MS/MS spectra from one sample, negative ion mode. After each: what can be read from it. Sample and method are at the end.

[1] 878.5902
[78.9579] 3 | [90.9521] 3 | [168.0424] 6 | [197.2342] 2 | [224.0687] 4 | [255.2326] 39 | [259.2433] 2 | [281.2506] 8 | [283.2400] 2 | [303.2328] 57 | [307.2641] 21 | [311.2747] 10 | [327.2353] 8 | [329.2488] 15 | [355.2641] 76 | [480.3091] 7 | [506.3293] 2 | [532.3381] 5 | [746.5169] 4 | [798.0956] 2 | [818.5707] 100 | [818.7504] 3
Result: [M+HCOO]- of PC 40:6, C48H84NO8P (rule-based lipid annotation). Only the total of carbons and double bonds is known. Retention time: 540 s. Collision energy 25.
Peak formulas, by exact mass: 168.0424 = C4H11NO4P-; 255.2326 = C16H31O2-; 303.2328 = C20H31O2-; 307.2641 = C20H35O2-; 311.2747 = C23H35-; 329.2488 = C22H33O2-; 355.2641 = C24H35O2-; 480.3091 = C23H47NO7P-; 818.5707 = C47H81NO8P- (loss of C2H4O2)

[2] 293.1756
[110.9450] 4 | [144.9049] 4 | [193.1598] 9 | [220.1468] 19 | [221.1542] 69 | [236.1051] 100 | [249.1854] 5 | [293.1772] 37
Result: Likely formula C17H26O4 ([M-H]-, ion C17H25O4-). Retention time: 535 s. Collision energy 25.
Peak formulas, by exact mass: 193.1598 = C13H21O-; 220.1468 = C14H20O2-•; 221.1542 = C14H21O2- (loss of C3H4O2); 236.1051 = C13H16O4-•; 249.1854 = C16H25O2- (loss of CO2); 293.1772 = C17H25O4- (precursor)
Possible structures for C17H26O4 [M-H]- (probability): CC(C)(C)C1=CC(O)(CCC(=O)O)C=C(C(C)(C)C)C1=O 36%; CCOC(=O)C1=CC(O)(C(C)(C)C)C(=O)C(C(C)(C)C)=C1 4%; (3,5-ditert-butyl-4-hydroxyphenyl) 3-hydroxypropanoate, CC(C)(C)c1cc(OC(=O)CCO)cc(C(C)(C)C)c1O 4%; other 56%

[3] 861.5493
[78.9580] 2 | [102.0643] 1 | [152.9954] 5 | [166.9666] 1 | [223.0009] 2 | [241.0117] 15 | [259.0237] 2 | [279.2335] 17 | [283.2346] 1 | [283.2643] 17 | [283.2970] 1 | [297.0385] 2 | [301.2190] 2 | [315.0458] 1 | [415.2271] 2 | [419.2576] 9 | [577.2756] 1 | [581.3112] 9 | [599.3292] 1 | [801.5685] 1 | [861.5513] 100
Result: Fragments are those of a phosphatidylinositol. Mass fits PI 18:0_18:2, C45H83O13P, as [M-H]-. Retention time: 538 s. Collision energy 25.
Peak formulas, by exact mass: 78.9580 = O3P-; 152.9954 = C3H6O5P-; 223.0009 = C6H8O7P-; 241.0117 = C6H10O8P-; 259.0237 = C13H7O6-; 279.2335 = C18H31O2-; 283.2643 = C18H35O2-; 297.0385 = C9H14O9P-; 415.2271 = C28H31O3-; 861.5513 = C45H82O13P- (precursor)

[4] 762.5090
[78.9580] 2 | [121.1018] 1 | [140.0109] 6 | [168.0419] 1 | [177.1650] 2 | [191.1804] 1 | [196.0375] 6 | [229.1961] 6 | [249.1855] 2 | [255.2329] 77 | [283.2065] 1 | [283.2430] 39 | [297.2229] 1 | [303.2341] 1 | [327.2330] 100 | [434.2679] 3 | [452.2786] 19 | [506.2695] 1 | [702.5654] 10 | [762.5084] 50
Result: Level 3: PE 16:0_22:6 | C43H74NO8P | [M-H]-. Retention time: 544 s. Collision energy 25.
Peak formulas, by exact mass: 140.0109 = C2H7NO4P-; 196.0375 = C5H11NO5P-; 229.1961 = C17H25-; 255.2329 = C16H31O2-; 283.2430 = C21H31-; 327.2330 = C22H31O2-; 452.2786 = C21H43NO7P-; 762.5084 = C43H73NO8P- (precursor)

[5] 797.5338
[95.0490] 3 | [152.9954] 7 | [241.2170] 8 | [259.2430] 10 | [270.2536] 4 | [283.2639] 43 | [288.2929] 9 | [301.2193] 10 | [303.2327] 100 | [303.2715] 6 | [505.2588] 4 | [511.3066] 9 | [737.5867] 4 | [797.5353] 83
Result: Lipid: PG 18:0_20:4 (C44H79O10P, [M-H]-). Chain lengths come from the fragments; sn-positions and double-bond positions are open. Retention time: 541 s. Collision energy 25.
Peak formulas, by exact mass: 152.9954 = C3H6O5P-; 241.2170 = C15H29O2-; 259.2430 = C19H31-; 283.2639 = C18H35O2-; 303.2327 = C20H31O2-; 797.5353 = C44H78O10P- (precursor)

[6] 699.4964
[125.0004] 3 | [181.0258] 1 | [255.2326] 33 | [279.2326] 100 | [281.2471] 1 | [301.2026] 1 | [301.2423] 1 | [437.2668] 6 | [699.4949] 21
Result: Likely formula C39H73O8P ([M-H]-, ion C39H72O8P-). Likely class: Glycerophospholipids. Retention time: 537 s. Collision energy 25.
Peak formulas, by exact mass: 255.2326 = C16H31O2-; 279.2326 = C18H31O2-; 437.2668 = C21H42O7P-; 699.4949 = C39H72O8P- (precursor)
Possible structures for C39H73O8P [M-H]- (probability): CCCCCC=CCC=CCCCCCCCC(=O)OCC(COP(=O)(O)OCC)OC(=O)CCCCCCCCCCCCCCC 30%; 1-palmitoyl-2-linoleoyl-glycero-3-phosphoethanol, CCCCCC=CCC=CCCCCCCCC(=O)OC(COC(=O)CCCCCCCCCCCCCCC)COP(=O)(O)OCC 29%; CCCCC=CCC=CCCCCCCCC(=O)OC(COC(=O)CCCCCCCCCCCCCCCC)COP(=O)(O)OCC 6%; CCCCCC=CCC=CCCCCCCCC(=O)OC(COC(=O)C(C)CCCCCCCCCCCCC)COP(=O)(O)OCC 5%; other 30%

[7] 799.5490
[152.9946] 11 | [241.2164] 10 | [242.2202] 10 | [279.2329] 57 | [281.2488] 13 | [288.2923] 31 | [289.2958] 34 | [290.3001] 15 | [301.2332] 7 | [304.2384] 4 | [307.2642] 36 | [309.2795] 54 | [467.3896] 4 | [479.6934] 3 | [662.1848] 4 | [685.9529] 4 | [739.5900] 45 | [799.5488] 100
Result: [M-H]- of PG 18:2_20:1, C44H81O10P (rule-based lipid annotation). Double-bond positions are not determined. Retention time: 544 s. Collision energy 25.
Peak formulas, by exact mass: 241.2164 = C15H29O2-; 279.2329 = C18H31O2-; 281.2488 = C18H33O2-; 307.2642 = C20H35O2-; 309.2795 = C20H37O2-; 467.3896 = C32H51O2-; 799.5488 = C44H80O10P- (precursor)

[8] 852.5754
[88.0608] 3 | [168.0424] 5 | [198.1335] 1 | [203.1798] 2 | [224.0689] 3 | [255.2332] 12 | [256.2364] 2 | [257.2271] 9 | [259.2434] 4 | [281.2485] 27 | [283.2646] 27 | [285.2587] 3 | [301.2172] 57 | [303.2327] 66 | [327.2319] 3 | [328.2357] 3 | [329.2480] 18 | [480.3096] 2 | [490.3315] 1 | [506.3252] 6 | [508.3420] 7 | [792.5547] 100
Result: Level 3: PC 38:5 | C46H82NO8P | [M+HCOO]-. Retention time: 540 s. Collision energy 25.
Peak formulas, by exact mass: 168.0424 = C4H11NO4P-; 255.2332 = C16H31O2-; 257.2271 = C19H29-; 259.2434 = C19H31-; 281.2485 = C18H33O2-; 283.2646 = C18H35O2-; 301.2172 = C20H29O2-; 303.2327 = C20H31O2-; 329.2480 = C22H33O2-; 506.3252 = C25H49NO7P-; 508.3420 = C25H51NO7P-; 792.5547 = C45H79NO8P- (loss of C2H4O2)

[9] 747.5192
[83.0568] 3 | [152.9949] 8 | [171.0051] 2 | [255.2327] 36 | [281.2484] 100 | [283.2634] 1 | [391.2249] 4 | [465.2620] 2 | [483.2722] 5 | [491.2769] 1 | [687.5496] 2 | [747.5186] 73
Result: [M-H]- of PG 16:0_18:1, C40H77O10P (rule-based lipid annotation). Retention time: 531 s. Collision energy 25.
Peak formulas, by exact mass: 152.9949 = C3H6O5P-; 255.2327 = C16H31O2-; 281.2484 = C18H33O2-; 483.2722 = C22H44O9P-; 747.5186 = C40H76O10P- (precursor)

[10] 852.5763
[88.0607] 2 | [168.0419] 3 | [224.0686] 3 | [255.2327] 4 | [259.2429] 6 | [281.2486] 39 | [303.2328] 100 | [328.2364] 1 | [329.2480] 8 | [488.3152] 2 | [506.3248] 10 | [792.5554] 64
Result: Lipid: PC 18:1_20:4 (C46H82NO8P, [M+HCOO]-). Retention time: 534 s. Collision energy 25.
Peak formulas, by exact mass: 255.2327 = C16H31O2-; 259.2429 = C19H31-; 281.2486 = C18H33O2-; 303.2328 = C20H31O2-; 329.2480 = C22H33O2-; 506.3248 = C25H49NO7P-; 792.5554 = C45H79NO8P- (loss of C2H4O2)

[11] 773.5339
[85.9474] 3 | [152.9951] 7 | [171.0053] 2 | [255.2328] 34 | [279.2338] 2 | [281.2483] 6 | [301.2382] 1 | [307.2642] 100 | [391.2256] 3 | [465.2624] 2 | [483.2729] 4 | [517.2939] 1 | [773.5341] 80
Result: PG 16:0_20:2, C42H79O10P, [M-H]-; phosphatidylglycerol (or its isomer BMP) by its class-specific fragments. Chain lengths come from the fragments; sn-positions and double-bond positions are open. Retention time: 538 s. Collision energy 25.
Peak formulas, by exact mass: 152.9951 = C3H6O5P-; 255.2328 = C16H31O2-; 281.2483 = C18H33O2-; 307.2642 = C20H35O2-; 483.2729 = C22H44O9P-; 773.5341 = C42H78O10P- (precursor)

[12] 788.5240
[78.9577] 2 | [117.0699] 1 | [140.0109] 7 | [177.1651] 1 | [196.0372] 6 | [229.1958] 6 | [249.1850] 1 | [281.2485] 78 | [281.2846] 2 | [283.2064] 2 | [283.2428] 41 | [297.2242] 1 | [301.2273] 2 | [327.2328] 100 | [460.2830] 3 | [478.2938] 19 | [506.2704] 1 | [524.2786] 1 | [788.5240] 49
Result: [M-H]- of PE 18:1_22:6, C45H76NO8P (rule-based lipid annotation). Retention time: 539 s. Collision energy 25.
Peak formulas, by exact mass: 140.0109 = C2H7NO4P-; 196.0372 = C5H11NO5P-; 229.1958 = C17H25-; 281.2485 = C18H33O2-; 283.2428 = C21H31-; 327.2328 = C22H31O2-; 478.2938 = C23H45NO7P-; 788.5240 = C45H75NO8P- (precursor)

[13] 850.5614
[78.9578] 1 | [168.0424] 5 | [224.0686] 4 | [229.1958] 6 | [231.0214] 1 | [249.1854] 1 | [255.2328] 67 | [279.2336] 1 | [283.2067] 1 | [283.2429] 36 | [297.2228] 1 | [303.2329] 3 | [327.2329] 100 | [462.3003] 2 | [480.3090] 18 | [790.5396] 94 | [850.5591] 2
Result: [M+HCOO]- of PC 16:0_22:6, C46H80NO8P (rule-based lipid annotation). Retention time: 536 s. Collision energy 25.
Peak formulas, by exact mass: 168.0424 = C4H11NO4P-; 229.1958 = C17H25-; 255.2328 = C16H31O2-; 283.2429 = C21H31-; 327.2329 = C22H31O2-; 480.3090 = C23H47NO7P-; 790.5396 = C45H77NO8P- (loss of C2H4O2); 850.5591 = C47H81NO10P- (precursor)

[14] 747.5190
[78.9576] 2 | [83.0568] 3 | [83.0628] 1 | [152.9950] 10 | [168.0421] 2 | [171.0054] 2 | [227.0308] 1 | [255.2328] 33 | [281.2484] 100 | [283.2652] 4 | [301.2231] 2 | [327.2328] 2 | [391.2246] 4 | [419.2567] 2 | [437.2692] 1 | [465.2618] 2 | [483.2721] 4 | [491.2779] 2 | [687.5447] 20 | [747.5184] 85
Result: Fragments are those of a phosphatidylglycerol (or its isomer BMP). Mass fits PG 16:0_18:1, C40H77O10P, as [M-H]-. Retention time: 538 s. Collision energy 25.
Peak formulas, by exact mass: 152.9950 = C3H6O5P-; 255.2328 = C16H31O2-; 281.2484 = C18H33O2-; 391.2246 = C19H36O6P-; 483.2721 = C22H44O9P-; 747.5184 = C40H76O10P- (precursor)

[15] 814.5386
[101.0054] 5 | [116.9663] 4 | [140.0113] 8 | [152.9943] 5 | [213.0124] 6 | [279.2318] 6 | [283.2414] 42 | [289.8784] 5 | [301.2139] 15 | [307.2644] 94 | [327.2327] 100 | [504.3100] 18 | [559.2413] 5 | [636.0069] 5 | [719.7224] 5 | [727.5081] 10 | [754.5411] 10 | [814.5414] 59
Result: Lipid: PE 20:2_22:6 (C47H78NO8P, [M-H]-). Chain lengths come from the fragments; sn-positions and double-bond positions are open. Retention time: 542 s. Collision energy 25.
Peak formulas, by exact mass: 140.0113 = C2H7NO4P-; 279.2318 = C18H31O2-; 307.2644 = C20H35O2-; 327.2327 = C22H31O2-; 727.5081 = C44H72O6P- (loss of C3H5NO2); 814.5414 = C47H77NO8P- (precursor)

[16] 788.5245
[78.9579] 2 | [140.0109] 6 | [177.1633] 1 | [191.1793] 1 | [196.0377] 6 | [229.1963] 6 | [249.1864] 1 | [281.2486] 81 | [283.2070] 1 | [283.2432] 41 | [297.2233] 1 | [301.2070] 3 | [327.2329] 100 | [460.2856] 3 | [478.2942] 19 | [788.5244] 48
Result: phosphatidylethanolamine; PE 18:1_22:6; C45H76NO8P; [M-H]-. Retention time: 532 s. Collision energy 25.
Peak formulas, by exact mass: 140.0109 = C2H7NO4P-; 196.0377 = C5H11NO5P-; 229.1963 = C17H25-; 281.2486 = C18H33O2-; 283.2432 = C21H31-; 327.2329 = C22H31O2-; 478.2942 = C23H45NO7P-; 788.5244 = C45H75NO8P- (precursor)

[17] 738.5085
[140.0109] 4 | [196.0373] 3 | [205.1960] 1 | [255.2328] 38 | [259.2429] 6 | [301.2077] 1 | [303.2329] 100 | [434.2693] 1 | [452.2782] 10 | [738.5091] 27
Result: Level 3: PE 16:0_20:4 | C41H74NO8P | [M-H]-. Retention time: 544 s. Collision energy 25.
Peak formulas, by exact mass: 255.2328 = C16H31O2-; 259.2429 = C19H31-; 303.2329 = C20H31O2-; 452.2782 = C21H43NO7P-; 738.5091 = C41H73NO8P- (precursor)

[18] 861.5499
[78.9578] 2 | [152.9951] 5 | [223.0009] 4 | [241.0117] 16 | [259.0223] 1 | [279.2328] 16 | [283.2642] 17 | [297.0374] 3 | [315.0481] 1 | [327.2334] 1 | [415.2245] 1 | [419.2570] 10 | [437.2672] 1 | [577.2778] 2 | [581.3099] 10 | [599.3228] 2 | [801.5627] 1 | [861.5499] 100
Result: phosphatidylinositol; PI 18:0_18:2; C45H83O13P; [M-H]-. Double-bond positions are not determined. Retention time: 531 s. Collision energy 25.
Peak formulas, by exact mass: 152.9951 = C3H6O5P-; 223.0009 = C6H8O7P-; 241.0117 = C6H10O8P-; 259.0223 = C6H12O9P-; 279.2328 = C18H31O2-; 283.2642 = C18H35O2-; 297.0374 = C9H14O9P-; 415.2245 = C21H36O6P-; 419.2570 = C21H40O6P-; 437.2672 = C21H42O7P-; 577.2778 = C27H46O11P-; 581.3099 = C27H50O11P-; 861.5499 = C45H82O13P- (precursor)

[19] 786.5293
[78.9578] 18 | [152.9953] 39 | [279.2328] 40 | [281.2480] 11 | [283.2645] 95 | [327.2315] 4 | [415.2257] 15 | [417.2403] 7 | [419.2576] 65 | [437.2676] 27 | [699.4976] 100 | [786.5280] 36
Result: phosphatidylserine; PS 18:0_18:2; C42H78NO10P; [M-H]-. Chain lengths come from the fragments; sn-positions and double-bond positions are open. Retention time: 543 s. Collision energy 25.
Peak formulas, by exact mass: 152.9953 = C3H6O5P-; 279.2328 = C18H31O2-; 281.2480 = C18H33O2-; 283.2645 = C18H35O2-; 415.2257 = C21H36O6P-; 417.2403 = C21H38O6P-; 437.2676 = C21H42O7P-; 699.4976 = C39H72O8P- (loss of C3H5NO2); 786.5280 = C42H77NO10P- (precursor)

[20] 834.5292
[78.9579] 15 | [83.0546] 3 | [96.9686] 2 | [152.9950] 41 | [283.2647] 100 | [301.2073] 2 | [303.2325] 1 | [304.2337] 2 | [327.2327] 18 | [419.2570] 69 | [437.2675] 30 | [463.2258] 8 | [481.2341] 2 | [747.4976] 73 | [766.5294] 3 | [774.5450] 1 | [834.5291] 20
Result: Head-group and chain ions give phosphatidylserine: PS 18:0_22:6, C46H78NO10P, [M-H]-. Retention time: 541 s. Collision energy 25.
Peak formulas, by exact mass: 152.9950 = C3H6O5P-; 283.2647 = C18H35O2-; 327.2327 = C22H31O2-; 419.2570 = C21H40O6P-; 437.2675 = C21H42O7P-; 463.2258 = C25H36O6P-; 747.4976 = C43H72O8P- (loss of C3H5NO2); 834.5291 = C46H77NO10P- (precursor)

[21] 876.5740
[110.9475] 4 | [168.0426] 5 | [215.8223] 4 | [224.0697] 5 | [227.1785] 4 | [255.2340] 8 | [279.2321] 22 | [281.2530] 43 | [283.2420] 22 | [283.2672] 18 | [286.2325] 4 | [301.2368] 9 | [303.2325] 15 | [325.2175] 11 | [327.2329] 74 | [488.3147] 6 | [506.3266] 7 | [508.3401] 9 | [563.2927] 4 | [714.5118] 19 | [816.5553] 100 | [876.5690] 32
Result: [M+HCOO]- of PC 40:7, C48H82NO8P. Retention time: 533 s. Collision energy 25.
Peak formulas, by exact mass: 168.0426 = C4H11NO4P-; 224.0697 = C7H15NO5P-; 279.2321 = C18H31O2-; 283.2420 = C21H31-; 303.2325 = C20H31O2-; 325.2175 = C22H29O2-; 327.2329 = C22H31O2-; 488.3147 = C25H47NO6P-; 506.3266 = C32H44NO4-; 508.3401 = C25H51NO7P-; 714.5118 = C46H68NO5-; 816.5553 = C47H79NO8P- (loss of C2H4O2); 876.5690 = C49H83NO10P- (precursor)

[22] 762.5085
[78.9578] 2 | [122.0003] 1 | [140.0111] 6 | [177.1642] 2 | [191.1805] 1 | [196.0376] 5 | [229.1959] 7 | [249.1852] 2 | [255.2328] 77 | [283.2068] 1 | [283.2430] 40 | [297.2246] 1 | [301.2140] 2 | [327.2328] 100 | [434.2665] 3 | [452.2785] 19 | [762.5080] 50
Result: phosphatidylethanolamine; PE 16:0_22:6; C43H74NO8P; [M-H]-. Retention time: 537 s. Collision energy 25.
Peak formulas, by exact mass: 140.0111 = C2H7NO4P-; 196.0376 = C5H11NO5P-; 229.1959 = C17H25-; 255.2328 = C16H31O2-; 283.2430 = C21H31-; 327.2328 = C22H31O2-; 452.2785 = C21H43NO7P-; 762.5080 = C43H73NO8P- (precursor)

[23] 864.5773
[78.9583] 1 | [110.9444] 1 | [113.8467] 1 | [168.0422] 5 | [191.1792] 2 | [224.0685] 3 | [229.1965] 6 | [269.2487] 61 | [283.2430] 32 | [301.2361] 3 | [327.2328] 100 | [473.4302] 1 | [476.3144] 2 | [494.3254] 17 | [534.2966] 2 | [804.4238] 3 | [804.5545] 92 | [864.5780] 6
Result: Level 3: PC 17:0_22:6 | C47H82NO8P | [M+HCOO]-. Retention time: 538 s. Collision energy 25.
Peak formulas, by exact mass: 168.0422 = C4H11NO4P-; 229.1965 = C17H25-; 269.2487 = C17H33O2-; 283.2430 = C21H31-; 327.2328 = C22H31O2-; 494.3254 = C24H49NO7P-; 804.5545 = C46H79NO8P- (loss of C2H4O2); 864.5780 = C48H83NO10P- (precursor)

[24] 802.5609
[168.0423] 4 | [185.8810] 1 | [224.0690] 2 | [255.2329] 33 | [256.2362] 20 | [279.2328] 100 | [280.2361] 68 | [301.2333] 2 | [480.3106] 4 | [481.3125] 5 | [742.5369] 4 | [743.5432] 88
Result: Head-group and chain ions give phosphatidylcholine: PC 16:0_18:2, C42H80NO8P, [M+HCOO]-. Retention time: 538 s. Collision energy 25.
Peak formulas, by exact mass: 168.0423 = C4H11NO4P-; 255.2329 = C16H31O2-; 279.2328 = C18H31O2-; 480.3106 = C23H47NO7P-; 742.5369 = C41H77NO8P- (loss of C2H4O2)

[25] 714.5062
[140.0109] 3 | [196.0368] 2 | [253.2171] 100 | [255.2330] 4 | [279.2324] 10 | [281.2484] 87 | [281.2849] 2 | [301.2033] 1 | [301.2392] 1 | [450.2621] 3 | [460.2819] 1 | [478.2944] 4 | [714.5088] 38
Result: Lipid: PE 16:1_18:1 (C39H74NO8P, [M-H]-). Retention time: 541 s. Collision energy 25.
Peak formulas, by exact mass: 253.2171 = C16H29O2-; 279.2324 = C18H31O2-; 281.2484 = C18H33O2-; 714.5088 = C39H73NO8P- (precursor)

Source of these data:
Organism: Mus musculus
Acquired on: Thermo Q Exactive Plus Orbitrap
Genotype: wild type
Treatment: 24 h fasting, no NAC
Material: liver
Method: negative mode, reversed phase C18
Sample: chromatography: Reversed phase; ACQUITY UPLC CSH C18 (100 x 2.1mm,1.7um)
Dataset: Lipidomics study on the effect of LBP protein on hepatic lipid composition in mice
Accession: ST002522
